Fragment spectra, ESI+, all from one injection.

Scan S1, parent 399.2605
'80.949' '16'
'86.097' '232' C5H12N+
'91.911' '16'
'116.070' '72' C5H10NO2+
'127.087' '277' C6H11N2O+
'129.091' '17'
'129.102' '26' C6H13N2O+
'132.102' '21' C6H14NO2+
'138.053' '35'
'143.118' '141' C7H15N2O+
'150.172' '16'
'155.082' '340' C7H11N2O2+
'171.112' '18'
'175.107' '25' C7H15N2O3+
'183.150' '34' C10H19N2O+
'186.909' '16'
'226.975' '19'
'229.155' '999' C11H21N2O3+
'229.178' '37'
'268.166' '39' C13H22N3O3+
'286.175' '96' C13H24N3O4+
'301.153' '34'
'302.155' '112'
ID: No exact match. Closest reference: diprotin A, CCC(C)C(N)C(=O)N1CCCC1C(=O)NC(C(=O)O)C(C)CC ([M+H]+ 342.2387), shifted by +57.0215 (+C2H3NO). Formula C19H34N4O5, [M+H]+. The formula is firmer than the structure. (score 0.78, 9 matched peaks). Elutes at 145 s.

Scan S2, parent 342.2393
'84.044' '15'
'86.097' '221' C5H12N+
'98.060' '15' C5H8NO+
'118.086' '158'
'129.066' '44'
'132.102' '15' C6H14NO2+
'183.149' '381' C10H19N2O+
'197.129' '112'
'211.144' '209' C11H19N2O2+
'229.155' '999' C11H21N2O3+
'245.187' '14'
'301.073' '16'
'342.240' '192' C17H32N3O4+ precursor
ID: Formula C17H31N3O4, ion [M+H]+. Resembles diprotin A (CCC(C)C(N)C(=O)N1CCCC1C(=O)NC(C(=O)O)C(C)CC) but not peak for peak; possibly an isomer. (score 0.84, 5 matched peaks). Elutes at 138 s.

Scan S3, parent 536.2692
'86.060' '31' C4H8NO+
'86.097' '6'
'91.912' '7'
'138.053' '7'
'155.082' '5'
'195.074' '17' C7H12N2NaO3+
'211.105' '83' C8H16N2NaO3+
'237.121' '6'
'294.142' '7'
'307.173' '6'
'308.158' '327'
'322.137' '19'
'323.121' '15'
'340.148' '40'
'407.227' '267' C18H32N4NaO5+
'419.190' '103'
'420.174' '53'
'437.201' '255'
'472.240' '8'
'518.259' '100' C23H37N5NaO7+ (loss of H2O)
'519.244' '35' C23H36N4NaO8+ (loss of NH3)
'536.269' '999' C23H39N5NaO8+ precursor
ID: Likely formula C23H39N5O8 ([M+Na]+, ion C23H39N5NaO8+). Confidence 0.99. Elutes at 128 s.

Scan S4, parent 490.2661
'98.060' '36'
'101.071' '96' C4H9N2O+
'118.086' '245' C5H12NO2+
'120.081' '686' C8H10N+
'127.087' '165' C6H11N2O+
'129.066' '137' C5H9N2O2+
'155.082' '999' C7H11N2O2+
'189.124' '129' C8H17N2O3+
'198.124' '124' C9H16N3O2+
'217.134' '569' C13H17N2O+
'226.119' '779' C10H16N3O3+
'233.092' '39'
'244.129' '107' C10H18N3O4+
'245.128' '371' C14H17N2O2+
'246.144' '89' C10H20N3O4+
'256.130' '36'
'284.140' '37'
'297.192' '72' C14H25N4O3+
'302.150' '325' C16H20N3O3+
'325.187' '48' C15H25N4O4+
'343.198' '769' C15H27N4O5+
'345.192' '363' C18H25N4O3+
'353.183' '44' C16H25N4O5+
'373.187' '335' C19H25N4O4+
'391.199' '66' C19H27N4O5+ (loss of C5H9NO)
'444.262' '41' C23H34N5O4+ (loss of CH2O2)
'472.255' '44' C24H34N5O5+ (loss of H2O)
'490.266' '791' C24H36N5O6+ precursor
ID: Likely formula C24H35N5O6 ([M+H]+, ion C24H36N5O6+). Confidence 1.00. Elutes at 133 s.
Chance of each structure for C24H35N5O6 [M+H]+: CC(NC(=O)CNC(=O)C1CCCN1C(=O)C(N)Cc1ccccc1)C(=O)NC(C(=O)O)C(C)C (in silico) (0.22); other (0.78)

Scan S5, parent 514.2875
'84.045' '29'
'86.097' '91' C5H12N+
'102.055' '28'
'116.070' '29'
'118.086' '15'
'127.087' '458' C6H11N2O+
'129.066' '17'
'141.066' '15'
'155.082' '537' C7H11N2O2+
'169.134' '89' C9H17N2O+
'173.092' '47' C7H13N2O3+
'181.097' '28'
'197.128' '118' C10H17N2O2+
'215.139' '999' C10H19N2O3+
'225.124' '137' C11H17N2O3+
'226.155' '80' C11H20N3O2+
'243.134' '22'
'254.150' '56' C12H20N3O3+
'255.135' '36'
'268.165' '13'
'272.160' '619' C12H22N3O4+
'351.203' '14'
'379.198' '34'
'395.230' '30'
'450.271' '96' C22H36N5O5+ (loss of CH2O2 + H2O)
'478.265' '50' C23H36N5O6+ (loss of 2 H2O)
'496.278' '41' C23H38N5O7+ (loss of H2O)
'514.286' '57' C23H40N5O8+ precursor
ID: Likely formula C23H39N5O8 ([M+H]+, ion C23H40N5O8+). Confidence 0.94. Elutes at 128 s.
Chance of each structure for C23H39N5O8 [M+H]+: CC(C)CC(NC(=O)C(N)CCC(=O)O)C(=O)NCC(=O)N1CCCC1C(=O)NC(C(=O)O)C(C)C (in silico) (0.11); CCC(C)C(NC(=O)C(N)CCC(=O)O)C(=O)NCC(=O)N1CCCC1C(=O)NC(C(=O)O)C(C)C (in silico) (0.03); other (0.86)

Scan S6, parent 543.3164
'86.060' '307' C4H8NO+
'86.097' '442' C5H12N+
'91.912' '36'
'127.086' '37'
'143.082' '265' C6H11N2O2+
'143.118' '226' C7H15N2O+
'155.083' '31'
'171.076' '939' C7H11N2O3+
'171.113' '96' C8H15N2O2+
'188.103' '59' C7H14N3O3+
'194.132' '23'
'203.139' '146' C9H19N2O3+
'256.166' '108' C12H22N3O3+
'284.160' '343' C13H22N3O4+
'373.208' '999' C16H29N4O6+
'426.271' '134' C20H36N5O5+
'430.219' '40'
'454.266' '134' C21H36N5O6+ (loss of C3H7NO2)
ID: Likely formula C24H42N6O8 ([M+H]+, ion C24H43N6O8+). Confidence 0.98. Elutes at 139 s.

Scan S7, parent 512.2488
'86.096' '24' C5H12N+
'102.078' '14'
'127.087' '25' C6H11N2O+
'155.082' '74'
'183.149' '19'
'265.313' '16'
'266.110' '59'
'294.142' '67'
'322.127' '73'
'342.142' '292'
'345.652' '14'
'365.180' '170'
'367.175' '24'
'413.125' '24'
'413.180' '601'
'421.192' '24'
'512.249' '999' C24H35N5NaO6+ precursor
ID: Likely formula C24H35N5O6 ([M+Na]+, ion C24H35N5NaO6+). This ion alone may not settle the call. Confidence 0.93. Elutes at 140 s.

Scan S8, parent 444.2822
'86.097' '183' C5H12N+
'129.102' '875' C6H13N2O+
'132.102' '264' C6H14NO2+
'143.118' '126' C7H15N2O+
'157.097' '999' C7H13N2O2+
'171.113' '11'
'183.149' '54' C10H19N2O+
'189.124' '435' C8H17N2O3+
'197.165' '13'
'211.144' '253' C11H19N2O2+
'214.119' '64' C9H16N3O3+
'224.237' '11'
'225.159' '18'
'232.742' '15'
'238.155' '15'
'243.170' '65' C12H23N2O3+
'256.166' '305' C12H22N3O3+
'270.182' '19'
'285.192' '70' C13H25N4O3+
'288.192' '531' C13H26N3O4+
'300.107' '11'
'313.186' '108' C14H25N4O4+
'327.206' '15'
'398.276' '17'
'401.466' '11'
'426.274' '19'
ID: Likely formula C20H37N5O6 ([M+H]+, ion C20H38N5O6+). Likely class: Polypeptides. Confidence 0.99. Elutes at 141 s.

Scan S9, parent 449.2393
'86.060' '52' C4H8NO+
'86.097' '89' C5H12N+
'103.054' '12'
'120.081' '999' C8H10N+
'132.066' '407' C5H10NO3+
'143.118' '17'
'171.113' '97' C8H15N2O2+
'177.102' '24'
'273.160' '60' C16H21N2O2+
'279.134' '116' C14H19N2O4+
'318.181' '93' C17H24N3O3+
ID: Likely formula C22H32N4O6 ([M+H]+, ion C22H33N4O6+). Likely class: Carboxylic acids and derivatives. Confidence 1.00. Elutes at 136 s.
Chance of each structure for C22H32N4O6 [M+H]+: CC(C)CC(N)C(=O)NCC(=O)NC(Cc1ccccc1)C(=O)N1CC(O)CC1C(=O)O (in silico) (0.17); other (0.83)

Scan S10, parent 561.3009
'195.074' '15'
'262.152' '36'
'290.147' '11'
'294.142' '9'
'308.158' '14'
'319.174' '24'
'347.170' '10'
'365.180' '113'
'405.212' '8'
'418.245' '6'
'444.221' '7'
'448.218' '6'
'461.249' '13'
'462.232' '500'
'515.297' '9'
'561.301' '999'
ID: Likely formula C25H42N6O7 ([M+Na]+, ion C25H42N6NaO7+). Confidence 0.98. Elutes at 133 s.
Chance of each structure for C25H42N6O7 [M+Na]+: CCC(C)C(NC(=O)C1CCCN1C(=O)CN)C(=O)NCC(=O)N1CCCC1C(=O)NC(C(=O)O)C(C)C (0.12); CC(C)CC(NC(=O)C1CCCN1C(=O)CN)C(=O)NCC(=O)N1CCCC1C(=O)NC(C(=O)O)C(C)C (in silico) (0.03); other (0.85)

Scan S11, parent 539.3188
'86.097' '176' C5H12N+
'98.097' '15'
'127.087' '888' C6H11N2O+
'155.082' '999' C7H11N2O2+
'169.133' '28'
'183.149' '125' C10H19N2O+
'195.150' '14'
'209.128' '12'
'211.144' '14'
'212.103' '69' C9H14N3O3+
'215.139' '775' C10H19N2O3+
'222.160' '40' C12H20N3O+
'226.155' '23'
'240.171' '57' C12H22N3O2+
'250.155' '169' C13H20N3O2+
'254.150' '35'
'255.134' '26'
'268.165' '109' C13H22N3O3+
'272.160' '480' C12H22N3O4+
'280.166' '12'
'297.192' '87'
'325.187' '137' C15H25N4O4+
'385.244' '16'
'422.240' '20'
'482.298' '22'
'493.312' '18'
'521.308' '37'
'539.319' '514' C25H43N6O7+ precursor
ID: Likely formula C25H42N6O7 ([M+H]+, ion C25H43N6O7+). Confidence 0.99. Elutes at 133 s.
Chance of each structure for C25H42N6O7 [M+H]+: CCC(C)C(NC(=O)C1CCCN1C(=O)CN)C(=O)NCC(=O)N1CCCC1C(=O)NC(C(=O)O)C(C)C (0.25); CC(C)CC(NC(=O)C1CCCN1C(=O)CN)C(=O)NCC(=O)N1CCCC1C(=O)NC(C(=O)O)C(C)C (in silico) (0.06); other (0.69)

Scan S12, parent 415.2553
'86.060' '695' C4H8NO+
'86.097' '186' C5H12N+
'114.055' '43' C5H8NO2+
'132.102' '41' C6H14NO2+
'142.050' '41' C6H8NO3+
'143.082' '196' C6H11N2O2+
'143.118' '48' C7H15N2O+
'171.076' '419' C7H11N2O3+
'189.087' '48' C7H13N2O4+
'189.123' '126' C8H17N2O3+
'199.144' '131' C10H19N2O2+
'227.139' '160' C11H19N2O3+
'256.166' '10'
'284.160' '48' C13H22N3O4+
'302.171' '999' C13H24N3O5+
'312.155' '11'
'312.192' '12'
'369.248' '11'
'415.255' '424' C19H35N4O6+ precursor
ID: Likely formula C19H34N4O6 ([M+H]+, ion C19H35N4O6+). Likely class: Carboxylic acids and derivatives. Confidence 1.00. Elutes at 136 s.

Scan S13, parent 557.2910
'86.060' '28'
'86.097' '104' C5H12N+
'127.087' '97' C6H11N2O+
'129.102' '51' C6H13N2O+
'132.102' '64' C6H14NO2+
'155.082' '271' C7H11N2O2+
'171.077' '66' C7H11N2O3+
'173.056' '19'
'198.124' '55' C9H16N3O2+
'201.123' '35'
'229.118' '10'
'247.129' '87' C10H19N2O5+
'256.166' '17'
'270.108' '421' C11H16N3O5+
'284.160' '39'
'288.119' '72' C11H18N3O6+
'304.151' '44' C12H22N3O6+
'355.198' '55'
'369.250' '17'
'383.192' '36'
'401.203' '999' C17H29N4O7+
ID: Likely formula C24H40N6O9 ([M+H]+, ion C24H41N6O9+). Confidence 0.98. Elutes at 129 s.

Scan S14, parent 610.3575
'86.096' '71' C5H12N+
'115.087' '59' C5H11N2O+
'127.087' '295' C6H11N2O+
'155.082' '456' C7H11N2O2+
'169.134' '51' C9H17N2O+
'172.109' '75' C7H14N3O2+
'181.097' '38'
'183.149' '999' C10H19N2O+
'197.129' '49' C10H17N2O2+
'211.145' '53' C11H19N2O2+
'215.139' '607' C10H19N2O3+
'226.119' '369' C10H16N3O3+
'240.171' '114' C12H22N3O2+
'250.155' '41' C13H20N3O2+
'254.149' '74' C12H20N3O3+
'268.165' '81' C13H22N3O3+
'272.160' '321'
'283.140' '73'
'311.207' '364'
'339.203' '182'
'350.220' '65' C17H28N5O3+
'351.203' '40'
'368.229' '253'
'378.215' '60'
'395.229' '37'
'396.224' '382' C18H30N5O5+
'482.298' '200' C23H40N5O6+
'610.360' '330' C28H48N7O8+ precursor
ID: Likely formula C28H47N7O8 ([M+H]+, ion C28H48N7O8+). Likely class: Polypeptides. Confidence 0.97. Elutes at 134 s.

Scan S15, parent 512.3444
'86.097' '173' C5H12N+
'183.149' '744' C10H19N2O+
'185.165' '98' C10H21N2O+
'203.139' '154' C9H19N2O3+
'211.144' '593' C11H19N2O2+
'213.159' '40' C11H21N2O2+
'229.156' '12'
'300.192' '999' C14H26N3O4+
ID: Likely formula C25H45N5O6 ([M+H]+, ion C25H46N5O6+). Confidence 0.99. Elutes at 145 s.

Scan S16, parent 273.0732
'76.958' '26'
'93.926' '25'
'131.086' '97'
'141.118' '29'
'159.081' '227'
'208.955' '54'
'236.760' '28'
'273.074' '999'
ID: Unknown. Elutes at 142 s.

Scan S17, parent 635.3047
'84.045' '38'
'86.060' '413' C4H8NO+
'86.097' '51' C5H12N+
'102.055' '103' C4H8NO2+
'120.081' '126' C8H10N+
'141.066' '29'
'143.082' '342' C6H11N2O2+
'143.118' '83' C7H15N2O+
'159.077' '71' C6H11N2O3+
'166.087' '165' C9H12NO2+
'171.077' '712' C7H11N2O3+
'187.071' '126' C7H11N2O4+
'188.104' '12'
'231.113' '110' C13H15N2O2+
'272.124' '117' C11H18N3O5+
'277.118' '279'
'295.130' '45'
'300.119' '606' C12H18N3O6+
'318.129' '102'
'334.142' '11'
'352.152' '28'
'357.139' '11'
'419.193' '25'
'442.230' '16'
'447.191' '51' C26H27N2O5+
'465.198' '999' C21H29N4O8+
'470.226' '29'
ID: Likely formula C29H42N6O10 ([M+H]+, ion C29H43N6O10+). Likely class: Carboxylic acids and derivatives. Confidence 0.98. Elutes at 137 s.
Chance of each structure for C29H42N6O10 [M+H]+: CCC(C)C(NC(=O)CN)C(=O)N1CC(O)CC1C(=O)NCC(=O)NC(CCC(=O)O)C(=O)NC(Cc1ccccc1)C(=O)O (in silico) (0.13); CC(C)CC(NC(=O)CN)C(=O)N1CC(O)CC1C(=O)NCC(=O)NC(CCC(=O)O)C(=O)NC(Cc1ccccc1)C(=O)O (in silico) (0.06); other (0.81)

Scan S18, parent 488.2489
'86.060' '39'
'86.097' '163' C5H12N+
'116.071' '534' C5H10NO2+
'120.081' '561' C8H10N+
'127.087' '136' C6H11N2O+
'129.102' '38'
'141.102' '22'
'155.082' '939' C7H11N2O2+
'171.077' '40' C7H11N2O3+
'172.080' '29'
'187.108' '176' C8H15N2O3+
'198.124' '147' C9H16N3O2+
'217.134' '321' C13H17N2O+
'226.097' '41' C13H12N3O+
'226.119' '999' C10H16N3O3+
'233.092' '42' C12H13N2O3+
'244.131' '67'
'245.129' '291' C14H17N2O2+
'254.114' '23'
'276.137' '27'
'284.138' '79' C16H18N3O2+
'302.149' '460' C16H20N3O3+
'341.183' '222' C15H25N4O5+
'345.193' '604' C18H25N4O3+
'373.187' '721' C19H25N4O4+
'375.210' '34'
'391.197' '33'
'488.252' '466' C24H34N5O6+ precursor
ID: Likely formula C24H33N5O6 ([M+H]+, ion C24H34N5O6+). Confidence 1.00. Elutes at 130 s.
Chance of each structure for C24H33N5O6 [M+H]+: CC(NC(=O)CNC(=O)C1CCCN1C(=O)C(N)Cc1ccccc1)C(=O)N1CCCC1C(=O)O (in silico) (0.16); other (0.84)

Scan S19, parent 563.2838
'86.060' '73' C4H8NO+
'86.097' '327' C5H12N+
'87.055' '61' C3H7N2O+
'120.081' '239' C8H10N+
'132.066' '581' C5H10NO3+
'141.102' '102' C7H13N2O+
'143.118' '13'
'155.118' '133' C8H15N2O+
'171.077' '49' C7H11N2O3+
'171.113' '12'
'177.102' '88' C10H13N2O+
'181.097' '19'
'183.113' '99' C9H15N2O2+
'200.139' '705' C9H18N3O2+
'205.098' '36'
'211.108' '283' C10H15N2O3+
'226.119' '96' C10H16N3O3+
'228.135' '999' C10H18N3O3+
'267.145' '35'
'268.130' '102' C12H18N3O4+
'279.134' '112'
'285.156' '576'
'300.170' '38'
'336.156' '48' C16H22N3O5+
'359.195' '16'
'387.203' '34'
'404.230' '143'
'432.225' '147' C21H30N5O5+
ID: Likely formula C26H38N6O8 ([M+H]+, ion C26H39N6O8+). Likely class: Polypeptides. Confidence 0.93. Elutes at 139 s.
Chance of each structure for C26H38N6O8 [M+H]+: CC(C)CC(NC(=O)C(N)CC(N)=O)C(=O)NCC(=O)NC(Cc1ccccc1)C(=O)N1CC(O)CC1C(=O)O (in silico) (0.13); other (0.87)

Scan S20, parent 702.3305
'86.060' '46' C4H8NO+
'86.097' '999' C5H12N+
'127.050' '124' C5H7N2O2+
'132.066' '314' C5H10NO3+
'143.118' '83' C7H15N2O+
'145.061' '81' C5H9N2O3+
'173.056' '122' C6H9N2O4+
'183.113' '42' C9H15N2O2+
'197.129' '52' C10H17N2O2+
'240.135' '131' C11H18N3O3+
'241.118' '211'
'245.149' '58'
'258.145' '162'
'268.129' '43'
'286.139' '206'
'304.150' '41'
'308.197' '75' C16H26N3O3+
'353.218' '62'
'354.203' '49'
'412.183' '40'
'440.178' '42'
'458.188' '121'
'496.240' '47'
'507.257' '63'
'525.268' '111'
'543.276' '113'
'553.264' '71'
'571.273' '201'
ID: Likely formula C29H47N7O13 ([M+H]+, ion C29H48N7O13+). Confidence 0.97. Elutes at 132 s.

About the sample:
Species: Pseudomonas sp. 1606
MS platform: Q Exactive
Preparation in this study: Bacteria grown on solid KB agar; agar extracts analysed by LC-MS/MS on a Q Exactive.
Sample: time: 48 h
Title: Pseud Bac interaction
